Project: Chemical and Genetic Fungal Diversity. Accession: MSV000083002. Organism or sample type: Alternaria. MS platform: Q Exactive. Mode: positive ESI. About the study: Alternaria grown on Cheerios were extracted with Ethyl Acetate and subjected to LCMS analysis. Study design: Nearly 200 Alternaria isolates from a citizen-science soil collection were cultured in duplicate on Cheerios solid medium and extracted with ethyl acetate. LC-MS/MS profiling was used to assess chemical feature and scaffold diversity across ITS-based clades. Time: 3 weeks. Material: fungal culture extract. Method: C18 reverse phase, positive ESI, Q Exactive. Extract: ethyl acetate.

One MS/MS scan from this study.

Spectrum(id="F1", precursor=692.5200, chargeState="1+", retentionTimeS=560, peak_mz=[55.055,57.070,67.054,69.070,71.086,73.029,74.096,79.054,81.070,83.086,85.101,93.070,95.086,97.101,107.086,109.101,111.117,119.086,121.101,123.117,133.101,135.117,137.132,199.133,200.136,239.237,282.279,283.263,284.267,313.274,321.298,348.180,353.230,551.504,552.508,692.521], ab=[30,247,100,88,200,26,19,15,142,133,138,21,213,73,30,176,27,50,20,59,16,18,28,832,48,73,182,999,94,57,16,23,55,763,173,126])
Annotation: PE 32:0, C37H74NO8P, [M+H]+; phosphatidylethanolamine by its class-specific fragments. Only the total of carbons and double bonds is known.
Peak formulas, by exact mass: 57.070: C4H9+; 67.054: C5H7+; 69.070: C5H9+; 71.086: C5H11+; 81.070: C6H9+; 83.086: C6H11+; 85.101: C6H13+; 95.086: C7H11+; 97.101: C7H13+; 109.101: C8H13+; 119.086: C9H11+; 123.117: C9H15+; 199.133: C11H19O3+; 239.237: C16H31O+; 282.279: C18H36NO+; 283.263: C18H35O2+; 313.274: C19H37O3+; 551.504: C35H67O4+ (loss of C2H8NO4P); 692.521: C37H75NO8P+ (precursor)
